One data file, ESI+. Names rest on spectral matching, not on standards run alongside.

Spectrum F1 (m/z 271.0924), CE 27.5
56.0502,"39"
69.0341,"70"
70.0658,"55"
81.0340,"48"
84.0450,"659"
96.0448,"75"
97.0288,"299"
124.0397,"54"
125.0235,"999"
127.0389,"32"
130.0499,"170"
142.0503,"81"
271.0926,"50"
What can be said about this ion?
Likely formula C11H14N2O6 ([M+H]+, ion C11H15N2O6+).
Fragment ions: 271.0926 precursor; 142.0503 C6H8NO3+; 130.0499 C5H8NO3+; 125.0235 C6H5O3+; 124.0397 C6H6NO2+; 97.0288 C5H5O2+; 96.0448 C5H6NO+; 84.0450 C4H6NO+; 81.0340 C5H5O+; 70.0658 C4H8N+; 69.0341 C4H5O+

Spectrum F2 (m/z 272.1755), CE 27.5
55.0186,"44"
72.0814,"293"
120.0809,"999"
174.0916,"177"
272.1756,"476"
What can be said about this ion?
Likely formula C16H21N3O ([M+H]+, ion C16H22N3O+).
Fragment ions: 272.1756 precursor; 174.0916 C11H12NO+; 120.0809 C8H10N+; 72.0814 C4H10N+; 55.0186 C3H3O+

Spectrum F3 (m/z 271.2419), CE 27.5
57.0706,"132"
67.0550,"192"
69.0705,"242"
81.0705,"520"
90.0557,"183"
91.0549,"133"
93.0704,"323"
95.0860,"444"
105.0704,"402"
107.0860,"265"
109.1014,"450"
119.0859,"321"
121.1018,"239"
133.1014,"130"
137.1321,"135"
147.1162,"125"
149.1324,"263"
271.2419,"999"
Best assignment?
The ion is C20H31+.
Fragment ions: 271.2419 precursor; 149.1324 C11H17+; 147.1162 C11H15+; 137.1321 C10H17+; 133.1014 C10H13+; 121.1018 C9H13+; 119.0859 C9H11+; 109.1014 C8H13+; 107.0860 C8H11+; 105.0704 C8H9+; 95.0860 C7H11+; 93.0704 C7H9+; 91.0549 C7H7+; 81.0705 C6H9+; 69.0705 C5H9+; 67.0550 C5H7+; 57.0706 C4H9+

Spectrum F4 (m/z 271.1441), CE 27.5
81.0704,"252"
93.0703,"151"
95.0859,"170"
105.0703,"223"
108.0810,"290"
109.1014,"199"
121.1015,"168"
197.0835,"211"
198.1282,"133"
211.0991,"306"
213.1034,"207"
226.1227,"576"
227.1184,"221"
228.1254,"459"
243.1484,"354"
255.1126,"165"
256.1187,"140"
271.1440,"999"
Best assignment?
Likely formula C16H18N2O2 ([M+H]+, ion C16H19N2O2+).
Fragment ions: 271.1440 precursor; 255.1126 C15H15N2O2+; 228.1254 C14H16N2O+•; 227.1184 C14H15N2O+; 226.1227 C15H16NO+; 213.1034 C13H13N2O+; 211.0991 C14H13NO+•; 198.1282 C14H16N+; 197.0835 C13H11NO+•; 121.1015 C9H13+; 109.1014 C8H13+; 108.0810 C7H10N+; 105.0703 C8H9+; 95.0859 C7H11+; 93.0703 C7H9+; 81.0704 C6H9+

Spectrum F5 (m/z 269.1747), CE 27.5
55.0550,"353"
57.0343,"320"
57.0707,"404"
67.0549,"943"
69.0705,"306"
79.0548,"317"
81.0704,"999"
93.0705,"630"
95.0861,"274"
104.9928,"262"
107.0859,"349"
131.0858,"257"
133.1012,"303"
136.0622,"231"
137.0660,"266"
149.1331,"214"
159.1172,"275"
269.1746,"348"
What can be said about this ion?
The ion is C15H25O4+.
Fragment ions: 269.1746 precursor; 159.1172 C12H15+; 149.1331 C11H17+; 133.1012 C10H13+; 131.0858 C10H11+; 107.0859 C8H11+; 95.0861 C7H11+; 93.0705 C7H9+; 81.0704 C6H9+; 79.0548 C6H7+; 69.0705 C5H9+; 67.0549 C5H7+; 57.0707 C4H9+; 57.0343 C3H5O+; 55.0550 C4H7+

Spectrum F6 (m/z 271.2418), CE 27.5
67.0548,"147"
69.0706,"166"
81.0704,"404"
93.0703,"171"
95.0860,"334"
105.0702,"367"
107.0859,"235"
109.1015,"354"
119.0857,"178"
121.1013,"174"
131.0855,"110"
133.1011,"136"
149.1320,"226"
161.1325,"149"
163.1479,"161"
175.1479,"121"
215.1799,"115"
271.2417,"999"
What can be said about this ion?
The ion is C20H31+.
Fragment ions: 271.2417 precursor; 215.1799 C16H23+; 175.1479 C13H19+; 163.1479 C12H19+; 161.1325 C12H17+; 149.1320 C11H17+; 133.1011 C10H13+; 131.0855 C10H11+; 121.1013 C9H13+; 119.0857 C9H11+; 109.1015 C8H13+; 107.0859 C8H11+; 105.0702 C8H9+; 95.0860 C7H11+; 93.0703 C7H9+; 81.0704 C6H9+; 69.0706 C5H9+; 67.0548 C5H7+

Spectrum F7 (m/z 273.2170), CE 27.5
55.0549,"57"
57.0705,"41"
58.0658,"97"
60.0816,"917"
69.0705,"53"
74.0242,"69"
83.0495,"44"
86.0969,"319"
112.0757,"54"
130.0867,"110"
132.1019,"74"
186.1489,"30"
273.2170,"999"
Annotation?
The ion is C14H29N2O3+. Likely class: Carboxylic acids and derivatives.
Fragment ions: 273.2170 precursor; 132.1019 C6H14NO2+; 130.0867 C6H12NO2+; 112.0757 C6H10NO+; 86.0969 C5H12N+; 83.0495 C5H7O+; 74.0242 C2H4NO2+; 69.0705 C5H9+; 60.0816 C3H10N+; 58.0658 C3H8N+; 57.0705 C4H9+; 55.0549 C4H7+

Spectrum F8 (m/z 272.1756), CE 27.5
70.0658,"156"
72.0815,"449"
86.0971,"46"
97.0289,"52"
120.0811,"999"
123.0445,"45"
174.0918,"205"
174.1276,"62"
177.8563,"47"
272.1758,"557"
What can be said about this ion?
Likely formula C16H21N3O ([M+H]+, ion C16H22N3O+).
Fragment ions: 272.1758 precursor; 174.1276 C12H16N+; 174.0918 C11H12NO+; 120.0811 C8H10N+; 86.0971 C5H12N+; 72.0815 C4H10N+; 70.0658 C4H8N+

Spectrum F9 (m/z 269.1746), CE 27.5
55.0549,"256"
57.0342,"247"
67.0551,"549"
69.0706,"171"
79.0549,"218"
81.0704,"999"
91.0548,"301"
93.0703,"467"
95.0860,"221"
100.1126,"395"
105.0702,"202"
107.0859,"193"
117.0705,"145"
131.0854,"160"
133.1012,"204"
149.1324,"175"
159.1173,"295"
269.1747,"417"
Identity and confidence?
The ion is C15H25O4+.
Fragment ions: 269.1747 precursor; 159.1173 C12H15+; 149.1324 C11H17+; 133.1012 C10H13+; 131.0854 C10H11+; 117.0705 C9H9+; 107.0859 C8H11+; 105.0702 C8H9+; 95.0860 C7H11+; 93.0703 C7H9+; 91.0548 C7H7+; 81.0704 C6H9+; 79.0549 C6H7+; 69.0706 C5H9+; 67.0551 C5H7+; 57.0342 C3H5O+; 55.0549 C4H7+

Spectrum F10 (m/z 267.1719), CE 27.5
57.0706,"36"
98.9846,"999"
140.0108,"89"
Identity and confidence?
Putatively Tributyl phosphate (C12H27O4P, [M+H]+): CCCCOP(=O)(OCCCC)OCCCC.
Fragment ions: 98.9846 H4O4P+; 57.0706 C4H9+

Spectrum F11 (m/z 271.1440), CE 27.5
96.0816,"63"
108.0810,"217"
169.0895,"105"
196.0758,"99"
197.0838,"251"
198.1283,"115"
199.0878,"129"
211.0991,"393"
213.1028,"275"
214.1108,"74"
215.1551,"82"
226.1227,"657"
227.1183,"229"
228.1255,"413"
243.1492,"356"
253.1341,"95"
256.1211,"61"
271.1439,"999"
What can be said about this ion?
Likely formula C16H18N2O2 ([M+H]+, ion C16H19N2O2+).
Fragment ions: 271.1439 precursor; 253.1341 C16H17N2O+; 243.1492 C15H19N2O+; 228.1255 C14H16N2O+•; 227.1183 C14H15N2O+; 226.1227 C15H16NO+; 215.1551 C14H19N2+; 214.1108 C13H14N2O+•; 213.1028 C13H13N2O+; 211.0991 C14H13NO+•; 199.0878 C12H11N2O+; 198.1283 C14H16N+; 197.0838 C13H11NO+•; 196.0758 C13H10NO+; 169.0895 C12H11N+•; 108.0810 C7H10N+; 96.0816 C6H10N+

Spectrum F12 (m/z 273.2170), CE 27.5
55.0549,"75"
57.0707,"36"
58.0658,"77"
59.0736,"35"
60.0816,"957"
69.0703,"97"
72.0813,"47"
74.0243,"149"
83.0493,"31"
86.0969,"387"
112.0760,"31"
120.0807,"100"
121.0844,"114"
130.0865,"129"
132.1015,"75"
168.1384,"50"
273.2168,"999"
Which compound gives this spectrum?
The ion is C14H29N2O3+.
Fragment ions: 273.2168 precursor; 168.1384 C10H18NO+; 132.1015 C6H14NO2+; 130.0865 C6H12NO2+; 120.0807 C8H10N+; 86.0969 C5H12N+; 74.0243 C2H4NO2+; 72.0813 C4H10N+; 69.0703 C5H9+; 60.0816 C3H10N+; 58.0658 C3H8N+; 55.0549 C4H7+

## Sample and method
Species named by the depositors: Physcomitrium patens
Acquired on: Q Exactive
Study: Reference metabolome of Physcomitrium patens, several tissues, redundant spectra removed
